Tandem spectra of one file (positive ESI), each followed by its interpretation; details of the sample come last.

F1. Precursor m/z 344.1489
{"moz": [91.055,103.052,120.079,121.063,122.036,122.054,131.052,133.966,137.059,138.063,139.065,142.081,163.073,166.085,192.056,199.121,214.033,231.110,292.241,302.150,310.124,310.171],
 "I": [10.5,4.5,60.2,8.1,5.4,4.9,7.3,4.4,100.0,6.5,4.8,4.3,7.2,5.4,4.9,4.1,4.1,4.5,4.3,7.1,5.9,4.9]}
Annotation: The ion is C19H22NO5+. Confidence 0.98. RT = 4.1 min.
Annotated peaks: m/z 91.055 C7H7+; m/z 137.059 C8H9O2+; m/z 166.085 C9H12NO2+

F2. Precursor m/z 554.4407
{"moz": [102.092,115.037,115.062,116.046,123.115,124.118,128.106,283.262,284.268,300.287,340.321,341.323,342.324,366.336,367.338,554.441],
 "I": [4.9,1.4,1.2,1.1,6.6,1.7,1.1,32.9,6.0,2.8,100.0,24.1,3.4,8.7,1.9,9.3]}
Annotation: The ion is C32H60NO6+. Confidence 0.96. RT = 7.5 min.
Annotated peaks: m/z 102.092 C5H12NO+; m/z 283.262 C18H35O2+; m/z 340.321 C21H42NO2+; m/z 366.336 C23H44NO2+; m/z 554.441 C32H60NO6+ precursor

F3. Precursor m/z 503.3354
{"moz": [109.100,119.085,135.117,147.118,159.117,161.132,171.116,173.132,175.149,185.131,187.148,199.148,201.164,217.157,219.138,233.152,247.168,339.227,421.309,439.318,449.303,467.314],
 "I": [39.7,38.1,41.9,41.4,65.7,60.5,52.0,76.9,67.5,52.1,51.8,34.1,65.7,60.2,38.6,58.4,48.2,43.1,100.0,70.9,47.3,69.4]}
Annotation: Ion C30H47O6+, likely [M+H]+ of C30H46O6; structure open. Confidence 0.76. RT = 5.4 min.
Annotated peaks: m/z 119.085 C9H11+; m/z 135.117 C10H15+; m/z 159.117 C12H15+; m/z 161.132 C12H17+; m/z 171.116 C13H15+; m/z 173.132 C13H17+; m/z 187.148 C14H19+; m/z 199.148 C15H19+; m/z 201.164 C15H21+; m/z 217.157 C15H21O+; m/z 219.138 C14H19O2+; m/z 247.168 C16H23O2+; m/z 421.309 C29H41O2+ (CH6O4 lost); m/z 439.318 C29H43O3+ (CH2O2 + H2O lost); m/z 449.303 C30H41O3+ (3 H2O lost); m/z 467.314 C30H43O4+ (2 H2O lost)

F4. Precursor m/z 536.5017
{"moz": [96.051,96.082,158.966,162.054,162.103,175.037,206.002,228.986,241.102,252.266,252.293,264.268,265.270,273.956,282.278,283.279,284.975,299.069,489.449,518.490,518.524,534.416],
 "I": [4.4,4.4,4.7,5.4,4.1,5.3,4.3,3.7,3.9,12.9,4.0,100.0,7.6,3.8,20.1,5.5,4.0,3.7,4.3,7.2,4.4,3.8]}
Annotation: ceramide; Cer 18:1;O2/16:1; C34H65NO3; [M+H]+. RT = 10.2 min.
Annotated peaks: m/z 264.268 C18H34N+; m/z 282.278 C18H36NO+; m/z 518.490 C34H64NO2+ (H2O lost)

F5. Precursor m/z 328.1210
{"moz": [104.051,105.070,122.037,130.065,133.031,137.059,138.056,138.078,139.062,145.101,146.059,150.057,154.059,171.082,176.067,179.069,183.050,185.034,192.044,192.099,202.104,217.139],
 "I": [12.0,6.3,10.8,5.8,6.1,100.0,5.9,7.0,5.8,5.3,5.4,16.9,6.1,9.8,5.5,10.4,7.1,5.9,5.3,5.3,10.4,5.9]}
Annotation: The ion is C15H22NO5S+. Confidence 0.99. RT = 3.4 min.
Annotated peaks: m/z 105.070 C8H9+; m/z 130.065 C9H8N+; m/z 133.031 C5H9O2S+; m/z 137.059 C8H9O2+; m/z 145.101 C11H13+; m/z 146.059 C9H8NO+

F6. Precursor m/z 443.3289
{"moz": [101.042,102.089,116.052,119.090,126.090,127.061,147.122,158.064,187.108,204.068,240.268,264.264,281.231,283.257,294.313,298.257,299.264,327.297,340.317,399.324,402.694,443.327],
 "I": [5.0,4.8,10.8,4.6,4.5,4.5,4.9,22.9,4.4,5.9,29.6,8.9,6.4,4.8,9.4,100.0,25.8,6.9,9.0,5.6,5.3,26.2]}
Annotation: Ion C24H47N2O3S+, likely [M+H]+ of C24H46N2O3S; structure open. Likely class: Carboxylic acids and derivatives. Confidence 0.93. RT = 8.5 min.
Annotated peaks: m/z 101.042 C5H9S+; m/z 116.052 C5H10NS+; m/z 158.064 C7H12NOS+; m/z 187.108 C8H15N2O3+; m/z 204.068 C8H14NO3S+; m/z 240.268 C16H34N+; m/z 298.257 C18H36NS+; m/z 443.327 C24H47N2O3S+ precursor
Structure candidates for C24H46N2O3S [M+H]+, most likely first: 0.17 CCCCCCCCCCCCCCCC1NC(C(=O)NC(C(=O)O)C(C)C)CS1 (in silico); 0.06 CCCCCCCCC=CCCCCCCNC(CS)C(=O)NC(C(=O)O)C(C)C (in silico); 0.77 something else

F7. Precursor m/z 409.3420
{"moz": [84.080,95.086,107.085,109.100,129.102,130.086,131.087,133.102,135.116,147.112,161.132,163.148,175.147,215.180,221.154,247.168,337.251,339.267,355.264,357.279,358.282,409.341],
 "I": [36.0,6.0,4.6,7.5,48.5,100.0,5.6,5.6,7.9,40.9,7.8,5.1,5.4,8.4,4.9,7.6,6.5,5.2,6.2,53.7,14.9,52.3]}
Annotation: Tentative: FA 18:2 amide of lysine (C24H44N2O3, [M+H]+). Compound class: N-acyl amide. RT = 6.0 min.
Annotated peaks: m/z 84.080 C5H10N+; m/z 95.086 C7H11+; m/z 107.085 C8H11+; m/z 109.100 C8H13+; m/z 129.102 C6H13N2O+; m/z 130.086 C6H12NO2+; m/z 135.116 C10H15+; m/z 147.112 C6H15N2O2+; m/z 161.132 C12H17+; m/z 163.148 C12H19+; m/z 175.147 C13H19+; m/z 215.180 C16H23+; m/z 409.341 C24H45N2O3+ precursor

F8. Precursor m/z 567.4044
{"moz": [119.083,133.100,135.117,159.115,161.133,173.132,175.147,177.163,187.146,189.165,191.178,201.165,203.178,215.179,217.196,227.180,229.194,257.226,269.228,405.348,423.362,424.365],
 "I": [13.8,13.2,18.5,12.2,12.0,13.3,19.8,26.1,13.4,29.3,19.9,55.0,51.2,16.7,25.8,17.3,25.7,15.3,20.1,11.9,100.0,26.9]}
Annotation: The ion is C36H55O5+. Likely class: Prenol lipids. Confidence 1.00. RT = 7.8 min.
Annotated peaks: m/z 133.100 C10H13+; m/z 135.117 C10H15+; m/z 161.133 C12H17+; m/z 173.132 C13H17+; m/z 175.147 C13H19+; m/z 177.163 C13H21+; m/z 191.178 C14H23+; m/z 203.178 C15H23+; m/z 215.179 C16H23+; m/z 217.196 C16H25+; m/z 257.226 C19H29+; m/z 423.362 C30H47O+

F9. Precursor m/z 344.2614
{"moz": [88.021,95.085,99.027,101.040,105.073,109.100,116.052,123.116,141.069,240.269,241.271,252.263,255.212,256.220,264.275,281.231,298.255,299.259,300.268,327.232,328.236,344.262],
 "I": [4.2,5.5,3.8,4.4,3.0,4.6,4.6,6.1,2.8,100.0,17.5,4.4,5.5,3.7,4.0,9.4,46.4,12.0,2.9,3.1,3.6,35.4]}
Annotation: Ion C19H38NO2S+, likely [M+H]+ of C19H37NO2S; structure open. Likely class: Carboxylic acids and derivatives. Confidence 0.96. RT = 7.3 min.
Annotated peaks: m/z 88.021 C3H6NS+; m/z 95.085 C7H11+; m/z 116.052 C5H10NS+; m/z 123.116 C9H15+; m/z 240.269 C16H34N+; m/z 298.255 C18H36NS+ (CH2O2 lost); m/z 344.262 C19H38NO2S+ precursor
Structure candidates for C19H37NO2S [M+H]+, most likely first: 0.21 CCCCCCCCCCCCCCCC1NC(C(=O)O)CS1 (in silico); 0.79 something else

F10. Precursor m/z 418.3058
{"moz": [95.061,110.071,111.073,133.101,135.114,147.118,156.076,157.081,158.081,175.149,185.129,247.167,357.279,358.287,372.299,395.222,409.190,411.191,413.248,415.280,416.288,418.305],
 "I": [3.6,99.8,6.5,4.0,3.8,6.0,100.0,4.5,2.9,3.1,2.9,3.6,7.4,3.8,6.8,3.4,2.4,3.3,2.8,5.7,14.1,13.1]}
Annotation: Ion C24H40N3O3+, likely [M+H]+ of C24H39N3O3; structure open. Likely class: Carboxylic acids and derivatives. Confidence 0.94. RT = 6.0 min.
Annotated peaks: m/z 110.071 C5H8N3+; m/z 156.076 C6H10N3O2+; m/z 372.299 C23H38N3O+ (CH2O2 lost); m/z 418.305 C24H40N3O3+ precursor

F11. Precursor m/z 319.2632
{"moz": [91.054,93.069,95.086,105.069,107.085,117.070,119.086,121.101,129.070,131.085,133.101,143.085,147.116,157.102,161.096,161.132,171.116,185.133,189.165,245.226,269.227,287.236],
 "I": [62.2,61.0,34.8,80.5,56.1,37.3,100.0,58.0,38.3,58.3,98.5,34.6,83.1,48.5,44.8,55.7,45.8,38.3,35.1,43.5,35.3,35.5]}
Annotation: [M+H]+ of C21H34O2. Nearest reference: FA 20:4 methyl ester; the fit is partial. The chain is known only by its carbons and double bonds. RT = 8.7 min.
Annotated peaks: m/z 93.069 C7H9+; m/z 95.086 C7H11+; m/z 105.069 C8H9+; m/z 107.085 C8H11+; m/z 119.086 C9H11+; m/z 121.101 C9H13+; m/z 131.085 C10H11+; m/z 133.101 C10H13+; m/z 147.116 C11H15+; m/z 161.096 C11H13O+; m/z 161.132 C12H17+; m/z 171.116 C13H15+; m/z 245.226 C18H29+ (C3H6O2 lost); m/z 269.227 C20H29+ (CH6O2 lost); m/z 287.236 C20H31O+ (CH4O lost)

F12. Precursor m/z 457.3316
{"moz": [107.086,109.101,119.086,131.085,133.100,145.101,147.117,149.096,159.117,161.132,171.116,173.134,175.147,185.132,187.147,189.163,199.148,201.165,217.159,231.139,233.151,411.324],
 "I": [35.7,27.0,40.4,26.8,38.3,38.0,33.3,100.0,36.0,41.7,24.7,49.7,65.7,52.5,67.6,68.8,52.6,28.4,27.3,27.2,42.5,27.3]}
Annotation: Level 3: related to the [M+H-H2O]+ ion of Maslinic acid, CC1(C)CCC2(C(=O)O)CCC3(C)C(=CCC4C5(C)CC(O)C(O)C(C)(C)C5CCC43C)C2C1, with +O -CH2 (+1.9793 Da). That gives C29H45O4+. The scaffold is a hypothesis. RT = 6.4 min.
Annotated peaks: m/z 107.086 C8H11+; m/z 109.101 C8H13+; m/z 119.086 C9H11+; m/z 131.085 C10H11+; m/z 133.100 C10H13+; m/z 145.101 C11H13+; m/z 147.117 C11H15+; m/z 149.096 C10H13O+; m/z 159.117 C12H15+; m/z 161.132 C12H17+; m/z 171.116 C13H15+; m/z 175.147 C13H19+; m/z 185.132 C14H17+; m/z 187.147 C14H19+; m/z 189.163 C14H21+; m/z 199.148 C15H19+; m/z 217.159 C15H21O+; m/z 411.324 C28H43O2+ (CH2O2 lost)

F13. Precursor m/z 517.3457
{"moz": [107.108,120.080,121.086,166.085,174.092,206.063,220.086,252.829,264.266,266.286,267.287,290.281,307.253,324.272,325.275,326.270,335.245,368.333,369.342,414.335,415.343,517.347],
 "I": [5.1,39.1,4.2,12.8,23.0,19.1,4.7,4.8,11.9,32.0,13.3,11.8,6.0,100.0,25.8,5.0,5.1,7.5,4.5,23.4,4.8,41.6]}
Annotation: Ion C30H49N2O3S+, likely [M+H]+ of C30H48N2O3S; structure open. Likely class: Carboxylic acids and derivatives. Confidence 0.91. RT = 8.8 min.
Annotated peaks: m/z 120.080 C8H10N+; m/z 166.085 C9H12NO2+; m/z 174.092 C11H12NO+; m/z 206.063 C11H12NOS+; m/z 324.272 C20H38NS+; m/z 414.335 C27H44NO2+; m/z 517.347 C30H49N2O3S+ precursor
Structure candidates for C30H48N2O3S [M+H]+, most likely first: 0.16 CCCCCC=CCC=CCCCCCCCCNC(CS)C(=O)NC(Cc1ccccc1)C(=O)O (in silico); 0.05 O=C(O)C(Cc1ccccc1)NC(=O)C1CSC2(CCCCCCCCCCCCCCCCC2)N1 (in silico); 0.79 something else

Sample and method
Organism or sample type: Mus musculus
Instrument: impact
Extract: methanol-water (1:1)
Health: healthy
Material: caecum tissue
Method: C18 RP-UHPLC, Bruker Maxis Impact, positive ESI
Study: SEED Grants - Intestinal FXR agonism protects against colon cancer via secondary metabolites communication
